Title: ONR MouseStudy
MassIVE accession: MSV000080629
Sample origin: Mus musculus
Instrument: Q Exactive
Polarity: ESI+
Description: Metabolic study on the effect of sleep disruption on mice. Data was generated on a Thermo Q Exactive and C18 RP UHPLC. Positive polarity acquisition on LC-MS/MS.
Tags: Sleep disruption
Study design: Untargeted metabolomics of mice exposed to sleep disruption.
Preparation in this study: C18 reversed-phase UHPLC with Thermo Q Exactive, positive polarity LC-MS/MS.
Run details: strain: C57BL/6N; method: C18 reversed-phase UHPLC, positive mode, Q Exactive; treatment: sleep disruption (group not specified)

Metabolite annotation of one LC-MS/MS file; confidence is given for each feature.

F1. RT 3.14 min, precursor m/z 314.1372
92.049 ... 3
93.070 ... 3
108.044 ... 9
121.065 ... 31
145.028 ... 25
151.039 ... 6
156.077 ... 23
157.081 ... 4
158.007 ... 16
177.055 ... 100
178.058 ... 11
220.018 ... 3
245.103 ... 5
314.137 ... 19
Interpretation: Level 3: C18H19NO4 | [M+H]+ | feruloyltyramine or isomer | COc1cc(C=CC(O)=NCCc2ccc(O)cc2)ccc1O. Compound class: Benzenoids > Phenols.
Assigned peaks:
- 314.137 C18H20NO4+ (precursor)
- 177.055 C10H9O3+ (C8H11NO lost)
- 145.028 C9H5O2+ (C9H15NO2 lost)
- 121.065 C8H9O+ (C10H11NO3 lost)
- 93.070 C7H9+

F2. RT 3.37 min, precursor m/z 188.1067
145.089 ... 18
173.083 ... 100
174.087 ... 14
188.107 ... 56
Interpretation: Ion formula C12H14NO+; adduct and structure open. Confidence 0.99.
Assigned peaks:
- 188.107 C12H14NO+ (precursor)
- 173.083 C11H11NO+•
- 145.089 C10H11N+•

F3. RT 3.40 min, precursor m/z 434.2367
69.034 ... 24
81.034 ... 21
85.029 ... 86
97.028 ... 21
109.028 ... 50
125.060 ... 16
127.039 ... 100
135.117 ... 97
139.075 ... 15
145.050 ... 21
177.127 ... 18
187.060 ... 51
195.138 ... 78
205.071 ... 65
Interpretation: C20H36NO9+; most likely C20H32O9 as [M+NH4]+. No structure assigned. Confidence 1.00.
Assigned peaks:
- 205.071 C8H13O6+
- 195.138 C12H19O2+
- 187.060 C8H11O5+
- 177.127 C12H17O+
- 145.050 C6H9O4+
- 139.075 C8H11O2+
- 135.117 C10H15+
- 127.039 C6H7O3+
- 125.060 C7H9O2+
- 109.028 C6H5O2+
- 97.028 C5H5O2+
- 85.029 C4H5O2+
- 81.034 C5H5O+
- 69.034 C4H5O+

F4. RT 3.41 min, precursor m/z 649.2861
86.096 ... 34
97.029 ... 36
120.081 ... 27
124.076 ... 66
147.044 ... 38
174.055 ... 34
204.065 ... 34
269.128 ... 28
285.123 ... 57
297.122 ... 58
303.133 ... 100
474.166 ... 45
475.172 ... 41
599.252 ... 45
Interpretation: Ion formula C34H41N4O9+; adduct and structure open. Another ion of the same compound would help confirm this. Confidence 0.90.
Assigned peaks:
- 599.252 C33H35N4O7+ (CH6O2 lost)
- 474.166 C26H24N3O6+ (C8H17NO3 lost)
- 303.133 C16H19N2O4+
- 297.122 C17H17N2O3+
- 285.123 C16H17N2O3+
- 269.128 C16H17N2O2+
- 204.065 C11H10NO3+
- 174.055 C10H8NO2+
- 147.044 C9H7O2+
- 124.076 C7H10NO+
- 120.081 C8H10N+
- 97.029 C5H5O2+
- 86.096 C5H12N+

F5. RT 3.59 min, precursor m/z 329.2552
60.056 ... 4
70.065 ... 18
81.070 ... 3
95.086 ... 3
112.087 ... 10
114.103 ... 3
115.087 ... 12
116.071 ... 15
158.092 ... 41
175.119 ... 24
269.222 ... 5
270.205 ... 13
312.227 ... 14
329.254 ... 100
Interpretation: Neutral formula C16H32N4O3 ([M+H]+); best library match C10:0 N-Acyl Arginine, SMILES CCCCCCCCCC(=O)NC(CCCN=C(N)N)C(=O)O.
Assigned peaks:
- 329.254 C16H33N4O3+ (precursor)
- 312.227 C16H30N3O3+ (NH3 lost)
- 270.205 C15H28NO3+ from *CCCC(NC(=O)CCCCCCCCC)C(=O)O
- 269.222 C15H29N2O2+ (CH4N2O lost)
- 175.119 C6H15N4O2+ from *NC(CCCN=C(N)N)C(=O)O
- 158.092 C6H12N3O2+ from *C(CCCN=C(N)N)C(=O)O
- 116.071 C5H10NO2+
- 115.087 C5H11N2O+
- 114.103 C5H12N3+
- 112.087 C5H10N3+
- 95.086 C7H11+
- 81.070 C6H9+
- 70.065 C4H8N+

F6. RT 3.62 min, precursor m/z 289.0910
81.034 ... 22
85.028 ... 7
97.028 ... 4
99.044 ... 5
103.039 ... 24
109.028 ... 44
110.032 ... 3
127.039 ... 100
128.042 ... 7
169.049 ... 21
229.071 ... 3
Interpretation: Ion formula C12H17O8+; adduct and structure open. Confidence 1.00.
Assigned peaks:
- 169.049 C8H9O4+ (C4H8O4 lost)
- 127.039 C6H7O3+ (C6H10O5 lost)
- 109.028 C6H5O2+ (C6H12O6 lost)
- 103.039 C4H7O3+ (C8H10O5 lost)
- 99.044 C5H7O2+ (C7H10O6 lost)
- 85.028 C4H5O2+
- 81.034 C5H5O+

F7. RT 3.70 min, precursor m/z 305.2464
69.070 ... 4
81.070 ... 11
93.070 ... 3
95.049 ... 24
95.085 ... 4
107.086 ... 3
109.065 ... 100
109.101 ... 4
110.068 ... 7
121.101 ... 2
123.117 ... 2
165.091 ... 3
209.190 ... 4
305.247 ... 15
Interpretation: Best ion formula, uncertain: C20H33O2+. Confidence 0.85.
Assigned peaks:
- 305.247 C20H33O2+ (precursor)
- 209.190 C14H25O+ (C6H8O lost)
- 109.065 C7H9O+ (C13H24O lost)
- 95.085 C7H11+
- 95.049 C6H7O+
- 81.070 C6H9+

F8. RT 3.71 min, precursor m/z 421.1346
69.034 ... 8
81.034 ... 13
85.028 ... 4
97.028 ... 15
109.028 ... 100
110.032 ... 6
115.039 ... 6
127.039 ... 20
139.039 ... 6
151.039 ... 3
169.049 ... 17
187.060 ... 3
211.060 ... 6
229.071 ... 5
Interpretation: Ion formula C17H25O12+; adduct and structure open. Confidence 0.93.
Assigned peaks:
- 229.071 C10H13O6+ (C7H12O6 lost)
- 211.060 C10H11O5+
- 169.049 C8H9O4+
- 139.039 C7H7O3+
- 127.039 C6H7O3+
- 115.039 C5H7O3+
- 109.028 C6H5O2+
- 97.028 C5H5O2+
- 81.034 C5H5O+
- 69.034 C4H5O+
Candidates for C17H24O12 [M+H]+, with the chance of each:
- CC(=O)OCC1OC(OCCC(=O)O)C(OC(C)=O)C(OC(C)=O)C1OC(C)=O 6%
- COC(=O)COC1OC(COC(C)=O)C(OC(C)=O)C(OC(C)=O)C1OC(C)=O 5%
- something else 89%

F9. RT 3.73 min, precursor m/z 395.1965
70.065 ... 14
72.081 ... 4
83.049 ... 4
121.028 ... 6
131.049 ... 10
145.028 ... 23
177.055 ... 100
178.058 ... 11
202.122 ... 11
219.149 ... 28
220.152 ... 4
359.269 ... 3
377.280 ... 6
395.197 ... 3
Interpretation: C23H27N2O4+; most likely C23H26N2O4 as [M+H]+. No structure assigned. Likely class: Cinnamic acids and derivatives. Confidence 0.98.
Assigned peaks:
- 395.197 C23H27N2O4+ (precursor)
- 219.149 C13H19N2O+ (C10H8O3 lost)
- 202.122 C13H16NO+ (C10H11NO3 lost)
- 177.055 C10H9O3+
- 145.028 C9H5O2+
- 131.049 C9H7O+
- 121.028 C7H5O2+
- 70.065 C4H8N+
Candidates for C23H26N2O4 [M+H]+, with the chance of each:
- COc1cc(C=CC(=O)NCCCCNC(=O)C=Cc2ccccc2)ccc1O (in silico) 11%
- COc1cc(C=CC(=O)N(CCCCN)C(=O)C=Cc2ccccc2)ccc1O (in silico) 6%
- something else 83%

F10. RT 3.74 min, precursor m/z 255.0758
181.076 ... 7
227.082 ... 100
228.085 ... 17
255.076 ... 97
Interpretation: C14H11N2O3+; most likely C14H10N2O3 as [M+H]+. No structure assigned. Confidence 0.99.
Assigned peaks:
- 255.076 C14H11N2O3+ (precursor)
- 227.082 C13H11N2O2+ (CO lost)
- 181.076 C12H9N2+ (C2H2O3 lost)
Candidates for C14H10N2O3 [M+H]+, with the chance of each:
- 9H-Pyrido(3,4-b)indole-3-carboxylic acid, 1-acetyl-, CC(=O)c1nc(C(=O)O)cc2c1[nH]c1ccccc12 29%
- 5-methyl-4-oxo-1H-1,10-phenanthroline-2-carboxylic acid, Cc1cc2cccnc2c2[nH]c(C(=O)O)cc(=O)c12 4%
- something else 67%

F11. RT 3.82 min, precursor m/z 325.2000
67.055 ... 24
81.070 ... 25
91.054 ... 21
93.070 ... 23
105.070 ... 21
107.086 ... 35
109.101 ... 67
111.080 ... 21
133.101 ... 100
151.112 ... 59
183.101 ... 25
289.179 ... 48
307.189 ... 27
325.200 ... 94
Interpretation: Best ion formula, uncertain: C18H29O5+. Confidence 0.54.
Assigned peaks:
- 325.200 C18H29O5+ (precursor)
- 307.189 C18H27O4+ (H2O lost)
- 289.179 C18H25O3+ (2 H2O lost)
- 183.101 C10H15O3+ (C8H14O2 lost)
- 151.112 C10H15O+ (C8H14O4 lost)
- 133.101 C10H13+ (C8H16O5 lost)
- 111.080 C7H11O+
- 109.101 C8H13+
- 107.086 C8H11+
- 105.070 C8H9+
- 93.070 C7H9+
- 91.054 C7H7+
- 81.070 C6H9+
- 67.055 C5H7+

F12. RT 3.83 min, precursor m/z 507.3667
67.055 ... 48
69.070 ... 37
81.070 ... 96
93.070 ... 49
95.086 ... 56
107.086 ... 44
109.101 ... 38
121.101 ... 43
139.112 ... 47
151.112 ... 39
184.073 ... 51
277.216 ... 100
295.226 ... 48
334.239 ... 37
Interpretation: Level 4: C30H51O6+.
Assigned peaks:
- 295.226 C18H31O3+
- 277.216 C18H29O2+
- 184.073 C9H12O4+•
- 151.112 C10H15O+
- 139.112 C9H15O+
- 121.101 C9H13+
- 109.101 C8H13+
- 107.086 C8H11+
- 95.086 C7H11+
- 93.070 C7H9+
- 81.070 C6H9+
- 69.070 C5H9+
- 67.055 C5H7+

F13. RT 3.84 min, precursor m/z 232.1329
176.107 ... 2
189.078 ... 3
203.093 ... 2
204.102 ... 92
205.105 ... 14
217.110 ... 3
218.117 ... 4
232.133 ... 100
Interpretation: Ion formula C14H18NO2+; adduct and structure open. Confidence 0.99.
Assigned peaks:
- 232.133 C14H18NO2+ (precursor)
- 218.117 C13H16NO2+ (CH2 lost)
- 204.102 C12H14NO2+ (C2H4 lost)

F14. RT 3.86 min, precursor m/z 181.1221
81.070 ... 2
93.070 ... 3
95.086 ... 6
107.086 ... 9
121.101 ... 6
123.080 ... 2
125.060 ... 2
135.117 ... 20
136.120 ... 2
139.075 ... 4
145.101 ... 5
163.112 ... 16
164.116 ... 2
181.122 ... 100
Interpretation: Neutral formula C11H16O2 ([M+H]+); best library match Dihydroactinidiolide, SMILES CC1(C)CCCC2(C)OC(=O)C=C12. (Organoheterocyclic compounds > Benzofurans).
Assigned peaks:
- 181.122 C11H17O2+ (precursor)
- 163.112 C11H15O+ (H2O lost)
- 145.101 C11H13+ (2 H2O lost)
- 139.075 C8H11O2+ (C3H6 lost)
- 135.117 C10H15+ (CH2O2 lost)
- 125.060 C7H9O2+ (C4H8 lost)
- 123.080 C8H11O+ (C3H6O lost)
- 121.101 C9H13+ (C2H4O2 lost)
- 107.086 C8H11+ (C3H6O2 lost)
- 95.086 C7H11+ (C4H6O2 lost)
- 93.070 C7H9+ (C4H8O2 lost)
- 81.070 C6H9+ (C5H8O2 lost)

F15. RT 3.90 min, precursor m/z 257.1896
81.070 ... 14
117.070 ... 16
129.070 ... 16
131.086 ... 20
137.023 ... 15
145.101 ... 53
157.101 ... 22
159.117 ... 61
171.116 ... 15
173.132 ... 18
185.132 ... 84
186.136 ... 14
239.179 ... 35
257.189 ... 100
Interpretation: Ion formula C18H25O+; adduct and structure open. Confidence 1.00.
Assigned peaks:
- 257.189 C18H25O+ (precursor)
- 239.179 C18H23+ (H2O lost)
- 185.132 C14H17+ (C4H8O lost)
- 173.132 C13H17+ (C5H8O lost)
- 171.116 C13H15+ (C5H10O lost)
- 159.117 C12H15+ (C6H10O lost)
- 157.101 C12H13+ (C6H12O lost)
- 145.101 C11H13+ (C7H12O lost)
- 131.086 C10H11+ (C8H14O lost)
- 129.070 C10H9+ (C8H16O lost)
- 117.070 C9H9+ (C9H16O lost)
- 81.070 C6H9+ (C12H16O lost)

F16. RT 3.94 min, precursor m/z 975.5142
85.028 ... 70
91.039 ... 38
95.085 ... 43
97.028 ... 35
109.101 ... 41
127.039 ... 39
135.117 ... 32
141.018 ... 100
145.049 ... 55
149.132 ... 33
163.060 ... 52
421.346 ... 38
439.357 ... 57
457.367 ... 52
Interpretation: Ion formula C48H79O20+; adduct and structure open. Confidence 1.00.
Assigned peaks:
- 457.367 C30H49O3+
- 439.357 C30H47O2+
- 421.346 C30H45O+
- 163.060 C6H11O5+
- 149.132 C11H17+
- 145.049 C6H9O4+
- 141.018 C6H5O4+
- 135.117 C10H15+
- 127.039 C6H7O3+
- 109.101 C8H13+
- 97.028 C5H5O2+
- 95.085 C7H11+
- 91.039 C3H7O3+
- 85.028 C4H5O2+

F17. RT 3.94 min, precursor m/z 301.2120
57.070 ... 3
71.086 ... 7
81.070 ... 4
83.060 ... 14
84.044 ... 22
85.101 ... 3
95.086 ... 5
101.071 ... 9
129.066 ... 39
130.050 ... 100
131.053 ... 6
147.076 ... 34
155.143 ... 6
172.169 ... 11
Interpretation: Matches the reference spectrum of Gln-C10:0. Formula C15H28N2O4, ion [M+H]+, structure CCCCCCCCCC(=O)NC(CCC(N)=O)C(=O)O.
Assigned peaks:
- 172.169 C10H22NO+ from *NC(=O)CCCCCCCCC
- 155.143 C10H19O+ from *C(=O)CCCCCCCCC
- 147.076 C5H11N2O3+ from *NC(CCC(N)=O)C(=O)O
- 130.050 C5H8NO3+ from *C(CCC(N)=O)C(=O)O
- 129.066 C5H9N2O2+ (C10H20O2 lost)
- 101.071 C4H9N2O+
- 95.086 C7H11+
- 85.101 C6H13+ from *CCCCCC
- 84.044 C4H6NO+
- 83.060 C4H7N2+
- 81.070 C6H9+
- 71.086 C5H11+ from *CCCCC
- 57.070 C4H9+ from *CCCC

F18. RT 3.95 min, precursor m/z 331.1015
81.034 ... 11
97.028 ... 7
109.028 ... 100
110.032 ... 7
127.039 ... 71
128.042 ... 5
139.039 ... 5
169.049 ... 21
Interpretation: Ion formula C14H19O9+; adduct and structure open. Likely class: Carboxylic acids and derivatives. Confidence 1.00.
Assigned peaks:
- 169.049 C8H9O4+ (C6H10O5 lost)
- 139.039 C7H7O3+ (C7H12O6 lost)
- 127.039 C6H7O3+
- 109.028 C6H5O2+
- 97.028 C5H5O2+
- 81.034 C5H5O+
Candidates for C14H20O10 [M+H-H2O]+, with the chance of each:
- CC(=O)OCC1OC(O)C(OC(C)=O)C(OC(C)=O)C1OC(C)=O 18%
- something else 82%

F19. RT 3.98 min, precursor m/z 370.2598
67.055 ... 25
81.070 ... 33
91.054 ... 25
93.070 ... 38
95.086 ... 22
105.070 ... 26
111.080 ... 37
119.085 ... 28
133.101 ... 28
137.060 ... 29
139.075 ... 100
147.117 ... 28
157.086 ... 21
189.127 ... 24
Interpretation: Ion formula C20H36NO5+; adduct and structure open. Confidence 1.00.
Assigned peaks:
- 189.127 C13H17O+ (C7H19NO4 lost)
- 157.086 C8H13O3+
- 147.117 C11H15+
- 139.075 C8H11O2+
- 137.060 C8H9O2+
- 133.101 C10H13+
- 119.085 C9H11+
- 111.080 C7H11O+
- 105.070 C8H9+
- 95.086 C7H11+
- 93.070 C7H9+
- 91.054 C7H7+
- 81.070 C6H9+
- 67.055 C5H7+

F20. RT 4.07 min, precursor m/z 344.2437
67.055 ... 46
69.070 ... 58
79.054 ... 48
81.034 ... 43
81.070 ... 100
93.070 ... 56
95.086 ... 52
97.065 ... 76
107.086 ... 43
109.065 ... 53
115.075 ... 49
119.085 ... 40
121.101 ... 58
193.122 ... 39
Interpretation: C18H34NO5+; most likely C18H30O5 as [M+NH4]+. No structure assigned. Confidence 0.95.
Assigned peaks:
- 121.101 C9H13+
- 119.085 C9H11+
- 115.075 C6H11O2+
- 109.065 C7H9O+
- 107.086 C8H11+
- 97.065 C6H9O+
- 95.086 C7H11+
- 93.070 C7H9+
- 81.070 C6H9+
- 81.034 C5H5O+
- 79.054 C6H7+
- 69.070 C5H9+
- 67.055 C5H7+

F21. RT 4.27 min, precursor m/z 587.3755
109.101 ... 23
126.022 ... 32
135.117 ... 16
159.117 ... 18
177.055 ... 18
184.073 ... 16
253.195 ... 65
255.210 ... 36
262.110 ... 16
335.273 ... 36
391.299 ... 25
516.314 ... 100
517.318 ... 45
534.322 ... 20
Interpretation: C30H55N2O7S+; most likely C30H51NO7S as [M+NH4]+. No structure assigned. Likely class: Steroids and steroid derivatives. Confidence 0.92.
Assigned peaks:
- 534.322 C30H48NO5S+ (2 H2O + NH3 lost)
- 516.314 C30H46NO4S+ (H9NO3 lost)
- 335.273 C17H39N2O2S+
- 262.110 C11H20NO4S+
- 255.210 C19H27+
- 253.195 C19H25+
- 184.073 C9H12O4+•
- 177.055 C10H9O3+
- 159.117 C12H15+
- 135.117 C10H15+
- 126.022 C2H8NO3S+
- 109.101 C8H13+

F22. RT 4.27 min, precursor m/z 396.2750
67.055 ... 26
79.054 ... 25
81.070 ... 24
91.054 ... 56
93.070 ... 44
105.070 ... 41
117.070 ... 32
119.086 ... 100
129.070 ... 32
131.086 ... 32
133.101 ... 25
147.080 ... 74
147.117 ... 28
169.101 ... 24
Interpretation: C22H38NO5+; most likely C22H34O5 as [M+NH4]+. No structure assigned. Confidence 0.86.
Assigned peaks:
- 169.101 C13H13+
- 147.117 C11H15+
- 147.080 C10H11O+
- 133.101 C10H13+
- 131.086 C10H11+
- 129.070 C10H9+
- 119.086 C9H11+
- 117.070 C9H9+
- 105.070 C8H9+
- 93.070 C7H9+
- 91.054 C7H7+
- 81.070 C6H9+
- 79.054 C6H7+
- 67.055 C5H7+

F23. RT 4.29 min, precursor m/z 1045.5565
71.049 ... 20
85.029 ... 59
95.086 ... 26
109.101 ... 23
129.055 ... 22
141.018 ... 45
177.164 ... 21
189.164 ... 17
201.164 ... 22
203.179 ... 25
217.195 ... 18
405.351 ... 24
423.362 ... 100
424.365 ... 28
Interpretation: Ion formula C52H85O21+; adduct and structure open. Confidence 1.00.
Assigned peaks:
- 423.362 C30H47O+
- 405.351 C30H45+
- 217.195 C16H25+
- 203.179 C15H23+
- 201.164 C15H21+
- 189.164 C14H21+
- 177.164 C13H21+
- 141.018 C6H5O4+
- 129.055 C6H9O3+
- 109.101 C8H13+
- 95.086 C7H11+
- 85.029 C4H5O2+
- 71.049 C4H7O+

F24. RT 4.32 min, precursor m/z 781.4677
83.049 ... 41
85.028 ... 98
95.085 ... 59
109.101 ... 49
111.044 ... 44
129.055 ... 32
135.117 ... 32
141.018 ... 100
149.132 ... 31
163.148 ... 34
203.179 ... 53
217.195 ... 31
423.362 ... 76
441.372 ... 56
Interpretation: C42H69O13+; most likely C42H68O13 as [M+H]+. No structure assigned. Confidence 0.91.
Assigned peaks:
- 441.372 C30H49O2+
- 423.362 C30H47O+
- 217.195 C16H25+
- 203.179 C15H23+
- 163.148 C12H19+
- 149.132 C11H17+
- 141.018 C6H5O4+
- 135.117 C10H15+
- 129.055 C6H9O3+
- 111.044 C6H7O2+
- 109.101 C8H13+
- 95.085 C7H11+
- 85.028 C4H5O2+
- 83.049 C5H7O+

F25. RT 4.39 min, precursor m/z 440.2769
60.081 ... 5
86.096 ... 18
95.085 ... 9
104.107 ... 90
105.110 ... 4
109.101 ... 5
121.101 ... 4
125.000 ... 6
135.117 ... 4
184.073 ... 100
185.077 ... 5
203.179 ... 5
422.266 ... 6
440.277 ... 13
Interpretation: LPC 12:0, C20H42NO7P, [M+H]+; lysophosphatidylcholine by its class-specific fragments.
Assigned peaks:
- 440.277 C20H43NO7P+ (precursor)
- 422.266 C20H41NO6P+ (H2O lost)
- 203.179 C15H23+
- 184.073 C5H15NO4P+
- 125.000 C2H6O4P+
- 109.101 C8H13+
- 104.107 C5H14NO+
- 95.085 C7H11+
- 86.096 C5H12N+
- 60.081 C3H10N+

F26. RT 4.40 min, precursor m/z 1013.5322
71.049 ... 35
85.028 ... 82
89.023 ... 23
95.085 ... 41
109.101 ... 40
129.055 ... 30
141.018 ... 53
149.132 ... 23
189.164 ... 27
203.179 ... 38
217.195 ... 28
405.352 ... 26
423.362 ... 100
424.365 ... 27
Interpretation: Ion formula C51H81O20+; adduct and structure open. Confidence 0.93.
Assigned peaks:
- 423.362 C30H47O+
- 405.352 C30H45+
- 217.195 C16H25+
- 203.179 C15H23+
- 189.164 C14H21+
- 149.132 C11H17+
- 141.018 C6H5O4+
- 129.055 C6H9O3+
- 109.101 C8H13+
- 95.085 C7H11+
- 89.023 C3H5O3+
- 85.028 C4H5O2+
- 71.049 C4H7O+
Candidates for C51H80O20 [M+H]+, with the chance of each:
- CC1OC(OC2C(OC3C(OC4CCC5(C)C(CCC6(C)C5CC=C5C7CC(C)(C)CC(OC=CC(=O)O)C7(C)CCC56C)C4(C)CO)OC(C(=O)O)C(O)C3O)OC(CO)C(O)C2O)C(O)C(O)C1O 19%
- something else 81%

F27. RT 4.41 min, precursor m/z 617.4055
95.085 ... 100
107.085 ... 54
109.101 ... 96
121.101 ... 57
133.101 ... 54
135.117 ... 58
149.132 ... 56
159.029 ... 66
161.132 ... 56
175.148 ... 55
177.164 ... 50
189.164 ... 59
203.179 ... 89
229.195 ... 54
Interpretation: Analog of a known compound (CC(=O)OCC1(C)C(OC(C)=O)CCC2(C)CC3CCC4=C(CC(=O)C5C4(C)CCC(OC(C)=O)C5(C)C)CC3(C)CC21); mass difference +18.0106, +H2O. That gives C36H57O8+. Reads as water added: a hydrated form, or a less dehydrated ion of the same compound. The scaffold is a hypothesis.
Assigned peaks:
- 229.195 C17H25+
- 203.179 C15H23+
- 189.164 C14H21+
- 177.164 C13H21+
- 175.148 C13H19+
- 161.132 C12H17+
- 159.029 C6H7O5+
- 149.132 C11H17+
- 135.117 C10H15+
- 133.101 C10H13+
- 121.101 C9H13+
- 109.101 C8H13+
- 107.085 C8H11+
- 95.085 C7H11+

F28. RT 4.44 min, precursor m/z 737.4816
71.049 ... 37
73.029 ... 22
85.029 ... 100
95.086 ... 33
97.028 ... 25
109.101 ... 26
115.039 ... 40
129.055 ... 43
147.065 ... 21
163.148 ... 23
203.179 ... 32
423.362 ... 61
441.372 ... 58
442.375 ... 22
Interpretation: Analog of alpha-Hederin (CC1OC(OC2C(OC3CCC4(C)C(CCC5(C)C4CC=C4C6CC(C)(C)CCC6(C(=O)O)CCC45C)C3(C)CO)OCC(O)C2O)C(O)C(O)C1O); mass difference -13.9793, +H2 -O. So [M+H]+ of C41H68O11. Suggests a carbonyl reduced to CH2. The link is tentative.
Assigned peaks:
- 441.372 C30H49O2+
- 423.362 C30H47O+
- 203.179 C15H23+
- 163.148 C12H19+
- 147.065 C6H11O4+
- 129.055 C6H9O3+
- 115.039 C5H7O3+
- 109.101 C8H13+
- 97.028 C5H5O2+
- 95.086 C7H11+
- 85.029 C4H5O2+
- 71.049 C4H7O+

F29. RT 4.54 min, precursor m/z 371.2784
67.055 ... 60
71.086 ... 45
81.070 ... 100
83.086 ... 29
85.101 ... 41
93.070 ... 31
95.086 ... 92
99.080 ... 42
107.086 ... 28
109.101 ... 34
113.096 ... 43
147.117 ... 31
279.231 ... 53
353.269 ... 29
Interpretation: Ion formula C21H39O5+; adduct and structure open. Confidence 0.99.
Assigned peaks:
- 353.269 C21H37O4+ (H2O lost)
- 279.231 C18H31O2+ (C3H8O3 lost)
- 147.117 C11H15+
- 113.096 C7H13O+
- 109.101 C8H13+
- 107.086 C8H11+
- 99.080 C6H11O+
- 95.086 C7H11+
- 93.070 C7H9+
- 85.101 C6H13+
- 83.086 C6H11+
- 81.070 C6H9+
- 71.086 C5H11+
- 67.055 C5H7+

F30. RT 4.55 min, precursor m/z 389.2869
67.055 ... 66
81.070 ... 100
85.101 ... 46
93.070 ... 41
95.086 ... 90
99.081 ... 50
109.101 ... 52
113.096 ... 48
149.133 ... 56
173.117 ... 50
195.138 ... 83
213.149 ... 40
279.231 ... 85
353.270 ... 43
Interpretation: C21H41O6+; most likely C21H40O6 as [M+H]+. No structure assigned. Likely class: Fatty Acyls. Confidence 0.95.
Assigned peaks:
- 353.270 C21H37O4+ (2 H2O lost)
- 279.231 C18H31O2+ (C3H10O4 lost)
- 213.149 C12H21O3+ (C9H20O3 lost)
- 195.138 C12H19O2+ (C9H22O4 lost)
- 173.117 C9H17O3+
- 149.133 C11H17+
- 113.096 C7H13O+
- 109.101 C8H13+
- 99.081 C6H11O+
- 95.086 C7H11+
- 93.070 C7H9+
- 85.101 C6H13+
- 81.070 C6H9+
- 67.055 C5H7+
